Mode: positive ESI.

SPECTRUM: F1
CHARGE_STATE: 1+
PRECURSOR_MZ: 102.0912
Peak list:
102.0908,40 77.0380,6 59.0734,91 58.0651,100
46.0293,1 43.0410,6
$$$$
Ion formula C5H12NO+; adduct and structure open. May be an in-source fragment. (p = 0.99). Elutes at 17.6 min.
Peak formulas, by exact mass: 58.0651 C3H8N+ (C2H4O lost); 102.0908 C5H12NO+ (precursor)

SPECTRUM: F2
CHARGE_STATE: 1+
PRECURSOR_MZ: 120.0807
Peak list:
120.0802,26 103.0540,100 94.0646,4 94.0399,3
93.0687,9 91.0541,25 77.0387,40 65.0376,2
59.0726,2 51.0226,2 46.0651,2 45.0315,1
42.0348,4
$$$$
Ion formula C8H10N+; adduct and structure open. (p = 1.00). Elutes at 17.9 min.
Peak formulas, by exact mass: 77.0387 C6H5+ (C2H5N lost); 91.0541 C7H7+ (CH3N lost); 93.0687 C7H9+ (HCN lost); 103.0540 C8H7+ (NH3 lost); 120.0802 C8H10N+ (precursor)

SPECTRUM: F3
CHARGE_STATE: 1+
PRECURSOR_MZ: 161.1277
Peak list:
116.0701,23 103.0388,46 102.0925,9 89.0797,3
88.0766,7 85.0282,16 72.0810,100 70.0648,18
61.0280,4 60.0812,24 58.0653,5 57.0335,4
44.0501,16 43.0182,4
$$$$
Ion formula C7H17N2O2+; adduct and structure open. (p = 0.99). Elutes at 18.0 min.
Peak formulas, by exact mass: 44.0501 C2H6N+; 57.0335 C3H5O+; 58.0653 C3H8N+; 60.0812 C3H10N+; 70.0648 C4H8N+ (C3H9NO2 lost); 72.0810 C4H10N+ (C3H7NO2 lost); 85.0282 C4H5O2+ (C3H12N2 lost); 88.0766 C4H10NO+ (C3H7NO lost); 102.0925 C5H12NO+ (C2H5NO lost); 116.0701 C5H10NO2+ (C2H7N lost)

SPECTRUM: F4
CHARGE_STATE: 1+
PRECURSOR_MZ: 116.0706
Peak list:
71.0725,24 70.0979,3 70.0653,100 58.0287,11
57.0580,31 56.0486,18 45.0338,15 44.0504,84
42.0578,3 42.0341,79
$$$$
Ion formula C5H10NO2+; adduct and structure open. (p = 1.00). Elutes at 18.1 min.
Peak formulas, by exact mass: 42.0341 C2H4N+ (C3H6O2 lost); 44.0504 C2H6N+ (C3H4O2 lost); 45.0338 C2H5O+ (C3H5NO lost); 56.0486 C3H6N+ (C2H4O2 lost); 58.0287 C2H4NO+ (C3H6O lost); 70.0653 C4H8N+ (CH2O2 lost)

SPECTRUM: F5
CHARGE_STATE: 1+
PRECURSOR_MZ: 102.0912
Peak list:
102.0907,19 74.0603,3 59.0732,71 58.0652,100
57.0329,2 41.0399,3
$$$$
Ion formula C5H12NO+; adduct and structure open. May be an in-source fragment. (p = 0.97). Elutes at 18.2 min.
Peak formulas, by exact mass: 58.0652 C3H8N+ (C2H4O lost); 102.0907 C5H12NO+ (precursor)

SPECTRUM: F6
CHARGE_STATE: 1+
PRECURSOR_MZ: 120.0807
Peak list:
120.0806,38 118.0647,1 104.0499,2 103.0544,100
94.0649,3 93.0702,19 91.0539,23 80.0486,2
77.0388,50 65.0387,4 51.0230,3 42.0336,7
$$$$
Ion formula C8H10N+; adduct and structure open. (p = 1.00). Elutes at 18.4 min.
Peak formulas, by exact mass: 42.0336 C2H4N+ (C6H6 lost); 77.0388 C6H5+ (C2H5N lost); 91.0539 C7H7+ (CH3N lost); 93.0702 C7H9+ (HCN lost); 103.0544 C8H7+ (NH3 lost); 120.0806 C8H10N+ (precursor)

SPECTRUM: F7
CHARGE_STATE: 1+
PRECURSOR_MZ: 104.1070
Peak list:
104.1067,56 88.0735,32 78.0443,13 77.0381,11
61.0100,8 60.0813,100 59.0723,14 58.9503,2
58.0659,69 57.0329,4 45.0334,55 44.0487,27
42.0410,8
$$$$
Ion formula C5H14NO+; adduct and structure open. (p = 0.92). Elutes at 18.6 min.
Peak formulas, by exact mass: 44.0487 C2H6N+ (C3H8O lost); 45.0334 C2H5O+ (C3H9N lost); 58.0659 C3H8N+ (C2H6O lost); 60.0813 C3H10N+ (C2H4O lost); 104.1067 C5H14NO+ (precursor)

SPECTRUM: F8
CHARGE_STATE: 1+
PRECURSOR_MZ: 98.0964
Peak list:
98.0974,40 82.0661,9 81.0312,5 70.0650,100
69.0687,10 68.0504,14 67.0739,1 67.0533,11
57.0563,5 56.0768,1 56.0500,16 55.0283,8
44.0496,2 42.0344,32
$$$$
Ion formula C6H12N+; adduct and structure open. (p = 1.00). Elutes at 19.3 min.
Peak formulas, by exact mass: 42.0344 C2H4N+ (C4H8 lost); 56.0500 C3H6N+ (C3H6 lost); 67.0533 C5H7+ (CH5N lost); 68.0504 C4H6N+ (C2H6 lost); 69.0687 C5H9+ (CH3N lost); 70.0650 C4H8N+ (C2H4 lost); 82.0661 C5H8N+ (CH4 lost); 98.0974 C6H12N+ (precursor)
Structure candidates, most likely first: 0.10 1-methylpiperidin-3-ol, CN1CCCC(O)C1 as [M+H-H2O]+; 0.05 1-methyl-1-azoniabicyclo[3.1.0]hexane, C[N+]12CCCC1C2 as [M]+; 0.03 1-ethyl-3,4-dihydro-2H-pyrrol-1-ium, CC[N+]1=CCCC1 as [M]+; 0.82 other

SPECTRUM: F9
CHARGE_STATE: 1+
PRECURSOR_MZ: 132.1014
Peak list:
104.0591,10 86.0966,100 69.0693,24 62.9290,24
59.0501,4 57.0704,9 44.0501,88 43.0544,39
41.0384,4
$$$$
C6H14NO2+; most likely C6H13NO2 as [M+H]+. No structure assigned. Likely class: Carboxylic acids and derivatives. (p = 0.97). Elutes at 19.4 min.
Peak formulas, by exact mass: 43.0544 C3H7+ (C3H7NO2 lost); 44.0501 C2H6N+ (C4H8O2 lost); 57.0704 C4H9+ (C2H5NO2 lost); 59.0501 C3H7O+ (C3H7NO lost); 69.0693 C5H9+ (CH5NO2 lost); 86.0966 C5H12N+ (CH2O2 lost)
Structure candidates for C6H13NO2 [M+H]+, most likely first: 0.31 Leucine, CC(C)CC(N)C(=O)O; 0.13 Isoleucine, CCC(C)C(N)C(=O)O; 0.56 other

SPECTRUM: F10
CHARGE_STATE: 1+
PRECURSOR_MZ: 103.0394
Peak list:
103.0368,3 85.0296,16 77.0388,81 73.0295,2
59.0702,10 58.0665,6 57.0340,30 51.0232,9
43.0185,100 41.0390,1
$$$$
C4H7O3+; most likely C4H6O3 as [M+H]+. No structure assigned. (p = 0.99). Elutes at 20.3 min.
Peak formulas, by exact mass: 43.0185 C2H3O+ (C2H4O2 lost); 57.0340 C3H5O+ (CH2O2 lost); 85.0296 C4H5O2+ (H2O lost)
Structure candidates for C4H6O3 [M+H]+, most likely first: 0.32 Acetoacetic acid, CC(=O)CC(=O)O; 0.68 other

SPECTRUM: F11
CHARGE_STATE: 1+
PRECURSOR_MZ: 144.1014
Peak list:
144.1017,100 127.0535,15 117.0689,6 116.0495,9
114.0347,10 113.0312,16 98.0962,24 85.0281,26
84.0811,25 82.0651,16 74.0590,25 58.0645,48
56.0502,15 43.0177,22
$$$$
Ion formula C7H14NO2+; adduct and structure open. (p = 0.98). Elutes at 20.5 min.
Peak formulas, by exact mass: 43.0177 C2H3O+; 56.0502 C3H6N+ (C4H8O2 lost); 58.0645 C3H8N+ (C4H6O2 lost); 74.0590 C3H8NO+ (C4H6O lost); 82.0651 C5H8N+ (C2H6O2 lost); 84.0811 C5H10N+ (C2H4O2 lost); 85.0281 C4H5O2+ (C3H9N lost); 98.0962 C6H12N+ (CH2O2 lost); 144.1017 C7H14NO2+ (precursor)

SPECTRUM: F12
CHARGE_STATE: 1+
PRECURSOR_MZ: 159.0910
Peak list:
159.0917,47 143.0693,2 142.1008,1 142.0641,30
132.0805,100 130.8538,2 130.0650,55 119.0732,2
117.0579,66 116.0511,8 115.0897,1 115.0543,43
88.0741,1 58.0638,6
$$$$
Ion formula C10H11N2+; adduct and structure open. (p = 1.00). Elutes at 20.9 min.
Peak formulas, by exact mass: 115.0543 C9H7+ (CH4N2 lost); 117.0579 C8H7N+•; 130.0650 C9H8N+ (CH3N lost); 132.0805 C9H10N+ (HCN lost); 142.0641 C10H8N+ (NH3 lost); 159.0917 C10H11N2+ (precursor)

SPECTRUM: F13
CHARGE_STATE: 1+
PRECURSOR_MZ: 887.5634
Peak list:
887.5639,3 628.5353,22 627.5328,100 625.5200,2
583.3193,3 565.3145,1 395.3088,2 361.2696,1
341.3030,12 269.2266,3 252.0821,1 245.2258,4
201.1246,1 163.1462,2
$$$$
C47H84O13P+; most likely C47H83O13P as [M+H]+. No structure assigned. (p = 0.96). Elutes at 20.9 min.
Peak formulas, by exact mass: 341.3030 C21H41O3+; 627.5328 C41H71O4+; 887.5639 C47H84O13P+ (precursor)

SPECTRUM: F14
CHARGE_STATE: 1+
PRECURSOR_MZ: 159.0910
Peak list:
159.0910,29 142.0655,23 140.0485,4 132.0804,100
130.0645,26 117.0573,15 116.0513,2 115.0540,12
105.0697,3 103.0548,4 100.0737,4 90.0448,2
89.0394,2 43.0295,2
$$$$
C10H11N2+; most likely C10H10N2 as [M+H]+. No structure assigned. (p = 0.80). Elutes at 21.4 min.
Peak formulas, by exact mass: 103.0548 C8H7+ (C2H4N2 lost); 115.0540 C9H7+ (CH4N2 lost); 117.0573 C8H7N+•; 130.0645 C9H8N+ (CH3N lost); 132.0804 C9H10N+ (HCN lost); 142.0655 C10H8N+ (NH3 lost); 159.0910 C10H11N2+ (precursor)

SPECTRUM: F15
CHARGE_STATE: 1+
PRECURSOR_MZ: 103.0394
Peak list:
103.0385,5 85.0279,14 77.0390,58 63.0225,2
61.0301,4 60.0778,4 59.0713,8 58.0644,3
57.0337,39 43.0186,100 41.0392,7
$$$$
Ion formula C4H7O3+; adduct and structure open. May be an in-source fragment. (p = 1.00). Elutes at 21.5 min.
Peak formulas, by exact mass: 41.0392 C3H5+ (CH2O3 lost); 43.0186 C2H3O+ (C2H4O2 lost); 57.0337 C3H5O+ (CH2O2 lost); 85.0279 C4H5O2+ (H2O lost); 103.0385 C4H7O3+ (precursor)

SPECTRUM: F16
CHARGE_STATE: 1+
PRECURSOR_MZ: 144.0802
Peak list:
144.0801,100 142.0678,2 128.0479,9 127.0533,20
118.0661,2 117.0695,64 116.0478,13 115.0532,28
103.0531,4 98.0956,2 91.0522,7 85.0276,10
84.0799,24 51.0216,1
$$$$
Ion formula C10H10N+; adduct and structure open. May be an in-source fragment. (p = 1.00). Elutes at 22.0 min.
Peak formulas, by exact mass: 103.0531 C8H7+ (C2H3N lost); 115.0532 C9H7+ (CH3N lost); 117.0695 C9H9+ (HCN lost); 127.0533 C10H7+ (NH3 lost); 144.0801 C10H10N+ (precursor)

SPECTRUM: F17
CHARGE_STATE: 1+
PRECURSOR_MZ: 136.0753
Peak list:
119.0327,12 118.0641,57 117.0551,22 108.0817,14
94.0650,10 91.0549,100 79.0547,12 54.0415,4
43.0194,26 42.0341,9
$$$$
Ion formula C8H10NO+; adduct and structure open. (p = 1.00). Elutes at 22.5 min.
Peak formulas, by exact mass: 42.0341 C2H4N+ (C6H6O lost); 79.0547 C6H7+ (C2H3NO lost); 91.0549 C7H7+ (CH3NO lost); 94.0650 C6H8N+ (C2H2O lost); 108.0817 C7H10N+ (CO lost); 118.0641 C8H8N+ (H2O lost)

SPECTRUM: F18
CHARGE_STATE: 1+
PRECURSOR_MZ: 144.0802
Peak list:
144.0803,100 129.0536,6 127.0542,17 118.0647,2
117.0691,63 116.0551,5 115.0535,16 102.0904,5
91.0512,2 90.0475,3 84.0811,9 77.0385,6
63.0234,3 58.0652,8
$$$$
Ion formula C10H10N+; adduct and structure open. May be an in-source fragment. (p = 1.00). Elutes at 22.6 min.
Peak formulas, by exact mass: 63.0234 C5H3+ (C5H7N lost); 77.0385 C6H5+ (C4H5N lost); 115.0535 C9H7+ (CH3N lost); 117.0691 C9H9+ (HCN lost); 127.0542 C10H7+ (NH3 lost); 144.0803 C10H10N+ (precursor)

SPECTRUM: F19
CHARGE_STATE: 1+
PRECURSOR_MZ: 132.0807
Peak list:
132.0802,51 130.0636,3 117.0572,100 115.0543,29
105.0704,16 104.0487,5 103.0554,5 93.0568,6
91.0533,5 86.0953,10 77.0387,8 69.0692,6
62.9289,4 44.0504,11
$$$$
Ion formula C9H10N+; adduct and structure open. Likely class: Indoles and derivatives. (p = 1.00). Elutes at 22.9 min.
Peak formulas, by exact mass: 44.0504 C2H6N+ (C7H4 lost); 77.0387 C6H5+ (C3H5N lost); 91.0533 C7H7+ (C2H3N lost); 104.0487 C7H6N+ (C2H4 lost); 105.0704 C8H9+ (HCN lost); 115.0543 C9H7+ (NH3 lost); 117.0572 C8H7N+•; 132.0802 C9H10N+ (precursor)

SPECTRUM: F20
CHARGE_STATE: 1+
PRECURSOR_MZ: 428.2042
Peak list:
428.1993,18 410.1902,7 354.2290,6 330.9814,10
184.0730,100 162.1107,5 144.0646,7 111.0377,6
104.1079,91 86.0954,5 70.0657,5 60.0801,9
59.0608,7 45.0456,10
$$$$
Lipid LPC 9:1;O2 (C17H34NO9P, [M+H]+); chains and positions are not fixed. (p = 0.93). Elutes at 23.6 min.
Peak formulas, by exact mass: 60.0801 C3H10N+; 70.0657 C4H8N+; 86.0954 C5H12N+; 104.1079 C5H14NO+; 144.0646 C6H10NO3+; 184.0730 C5H15NO4P+; 428.1993 C17H35NO9P+ (precursor)

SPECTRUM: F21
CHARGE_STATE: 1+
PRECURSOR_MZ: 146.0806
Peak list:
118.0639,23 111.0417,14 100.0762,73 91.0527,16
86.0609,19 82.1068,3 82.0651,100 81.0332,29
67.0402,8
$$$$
C6H12NO3+; most likely C6H11NO3 as [M+H]+. No structure assigned. (p = 0.96). Elutes at 23.7 min.
Peak formulas, by exact mass: 81.0332 C5H5O+ (CH7NO2 lost); 82.0651 C5H8N+ (CH2O2 + H2O lost); 86.0609 C4H8NO+ (C2H4O2 lost); 100.0762 C5H10NO+ (CH2O2 lost)

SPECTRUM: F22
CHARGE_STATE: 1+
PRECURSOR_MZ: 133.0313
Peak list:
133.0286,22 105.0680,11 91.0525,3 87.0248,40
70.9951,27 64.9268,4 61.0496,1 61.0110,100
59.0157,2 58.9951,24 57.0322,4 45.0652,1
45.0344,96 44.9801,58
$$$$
C5H9O2S+; most likely C5H8O2S as [M+H]+. No structure assigned. (p = 0.91). Elutes at 24.4 min.
Peak formulas, by exact mass: 44.9801 CHS+ (C4H8O2 lost); 45.0344 C2H5O+ (C3H4OS lost); 57.0322 C3H5O+ (C2H4OS lost); 58.9951 C2H3S+ (C3H6O2 lost); 61.0110 C2H5S+ (C3H4O2 lost); 70.9951 C3H3S+ (C2H6O2 lost)
Structure candidates for C5H8O2S [M+H]+, most likely first: 0.23 3-methylsulfanyloxolan-2-one, CSC1CCOC1=O; 0.77 other

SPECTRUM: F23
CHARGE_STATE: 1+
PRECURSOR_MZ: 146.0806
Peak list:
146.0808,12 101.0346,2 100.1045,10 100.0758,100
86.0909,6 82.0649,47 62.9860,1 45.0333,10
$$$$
C6H12NO3+; most likely C6H11NO3 as [M+H]+. No structure assigned. Likely class: Carboxylic acids and derivatives. (p = 0.94). Elutes at 24.8 min.
Peak formulas, by exact mass: 45.0333 C2H5O+; 82.0649 C5H8N+ (CH2O2 + H2O lost); 100.0758 C5H10NO+ (CH2O2 lost); 146.0808 C6H12NO3+ (precursor)
Structure candidates for C6H11NO3 [M+H]+, most likely first: 0.23 CN1CC(O)CC1C(=O)O; 0.12 O=C(O)C1CCC(O)CN1; 0.65 other

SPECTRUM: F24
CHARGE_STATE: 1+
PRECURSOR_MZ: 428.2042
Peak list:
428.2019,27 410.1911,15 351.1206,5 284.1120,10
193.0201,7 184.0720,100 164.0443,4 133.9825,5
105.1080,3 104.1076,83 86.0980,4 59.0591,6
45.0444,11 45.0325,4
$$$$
Lipid LPC 9:1;O2 (C17H34NO9P, [M+H]+); chains and positions are not fixed. (p = 0.92). Elutes at 24.9 min.
Peak formulas, by exact mass: 45.0325 C2H5O+; 104.1076 C5H14NO+; 184.0720 C5H15NO4P+; 351.1206 C14H24O8P+ (C3H11NO lost); 410.1911 C17H33NO8P+ (H2O lost); 428.2019 C17H35NO9P+ (precursor)

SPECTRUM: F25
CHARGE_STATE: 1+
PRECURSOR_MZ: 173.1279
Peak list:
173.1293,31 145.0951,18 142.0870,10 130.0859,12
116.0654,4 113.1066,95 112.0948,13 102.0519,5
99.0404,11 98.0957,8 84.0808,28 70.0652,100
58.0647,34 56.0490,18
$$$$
C8H17N2O2+; most likely C8H16N2O2 as [M+H]+. No structure assigned. (p = 0.95). Elutes at 26.4 min.
Peak formulas, by exact mass: 56.0490 C3H6N+; 58.0647 C3H8N+; 70.0652 C4H8N+; 84.0808 C5H10N+ (C3H7NO2 lost); 98.0957 C6H12N+ (C2H5NO2 lost); 113.1066 C6H13N2+ (C2H4O2 lost); 130.0859 C6H12NO2+ (C2H5N lost); 142.0870 C7H12NO2+ (CH5N lost); 173.1293 C8H17N2O2+ (precursor)
Structure candidates for C8H16N2O2 [M+H]+, most likely first: 0.23 2-(1,4-dimethylpiperazin-2-yl)acetic acid, CN1CCN(C)C(CC(=O)O)C1; 0.77 other

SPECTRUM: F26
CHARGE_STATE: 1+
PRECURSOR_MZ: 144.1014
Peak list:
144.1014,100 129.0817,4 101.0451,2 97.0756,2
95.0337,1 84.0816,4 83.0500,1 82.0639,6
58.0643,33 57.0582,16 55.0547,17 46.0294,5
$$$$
Ion formula C7H14NO2+; adduct and structure open. (p = 0.97). Elutes at 26.7 min.
Peak formulas, by exact mass: 46.0294 CH4NO+ (C6H10O lost); 55.0547 C4H7+ (C3H7NO2 lost); 58.0643 C3H8N+ (C4H6O2 lost); 82.0639 C5H8N+ (C2H6O2 lost); 84.0816 C5H10N+ (C2H4O2 lost); 144.1014 C7H14NO2+ (precursor)

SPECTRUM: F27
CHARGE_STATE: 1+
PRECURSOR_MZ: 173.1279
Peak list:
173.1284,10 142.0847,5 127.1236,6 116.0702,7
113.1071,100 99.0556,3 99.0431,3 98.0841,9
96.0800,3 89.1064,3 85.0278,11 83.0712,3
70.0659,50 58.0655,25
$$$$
C8H17N2O2+; most likely C8H16N2O2 as [M+H]+. No structure assigned. (p = 0.99). Elutes at 27.2 min.
Peak formulas, by exact mass: 58.0655 C3H8N+; 70.0659 C4H8N+; 85.0278 C4H5O2+ (C4H12N2 lost); 113.1071 C6H13N2+ (C2H4O2 lost); 116.0702 C5H10NO2+ (C3H7N lost); 127.1236 C7H15N2+ (CH2O2 lost); 173.1284 C8H17N2O2+ (precursor)
Structure candidates for C8H16N2O2 [M+H]+, most likely first: 0.29 2-(1,4-dimethylpiperazin-2-yl)acetic acid, CN1CCN(C)C(CC(=O)O)C1; 0.71 other

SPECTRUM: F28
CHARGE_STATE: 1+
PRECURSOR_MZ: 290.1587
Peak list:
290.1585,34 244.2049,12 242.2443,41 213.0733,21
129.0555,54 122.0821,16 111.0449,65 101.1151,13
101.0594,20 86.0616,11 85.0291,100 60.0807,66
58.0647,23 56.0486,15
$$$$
acylcarnitine; CAR 6:1;O2; C13H23NO6; [M+H]+. Only the carbons, unsaturation and extra oxygens of the chain are known. Elutes at 27.6 min.
Peak formulas, by exact mass: 56.0486 C3H6N+; 58.0647 C3H8N+; 60.0807 C3H10N+; 85.0291 C4H5O2+; 101.0594 C5H9O2+; 111.0449 C6H7O2+; 122.0821 C4H12NO3+; 129.0555 C6H9O3+; 290.1585 C13H24NO6+ (precursor)

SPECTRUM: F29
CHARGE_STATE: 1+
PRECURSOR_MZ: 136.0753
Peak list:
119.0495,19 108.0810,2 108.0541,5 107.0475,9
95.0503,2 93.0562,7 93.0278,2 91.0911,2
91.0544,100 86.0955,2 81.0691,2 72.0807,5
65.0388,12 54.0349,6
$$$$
Ion formula C8H10NO+; adduct and structure open. (p = 1.00). Elutes at 27.7 min.
Peak formulas, by exact mass: 54.0349 C3H4N+ (C5H6O lost); 65.0388 C5H5+ (C3H5NO lost); 91.0544 C7H7+ (CH3NO lost); 119.0495 C8H7O+ (NH3 lost)

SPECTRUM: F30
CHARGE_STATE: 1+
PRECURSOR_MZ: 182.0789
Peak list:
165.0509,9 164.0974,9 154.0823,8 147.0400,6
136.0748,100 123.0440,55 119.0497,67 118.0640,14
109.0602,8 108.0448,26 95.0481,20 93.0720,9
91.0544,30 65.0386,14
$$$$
[M+H]+ of C9H11NO3: Tyrosine, NC(Cc1ccc(O)cc1)C(=O)O, or an isomer much like it. (p = 0.91). Elutes at 27.8 min.
Peak formulas, by exact mass: 65.0386 C5H5+; 91.0544 C7H7+ (C2H5NO3 lost); 95.0481 C6H7O+ (C3H5NO2 lost); 108.0448 C6H6NO+ (C3H6O2 lost); 118.0640 C8H8N+ (CH2O2 + H2O lost); 119.0497 C8H7O+ (CH5NO2 lost); 123.0440 C7H7O2+ (C2H5NO lost); 136.0748 C8H10NO+ (CH2O2 lost)
Structure candidates for C9H11NO3 [M+H]+, most likely first: 0.43 Tyrosine, NC(Cc1ccc(O)cc1)C(=O)O; 0.57 other

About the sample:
Species: Homo sapiens
Acquired on: 6545 Q-TOF LC/MS
Dataset: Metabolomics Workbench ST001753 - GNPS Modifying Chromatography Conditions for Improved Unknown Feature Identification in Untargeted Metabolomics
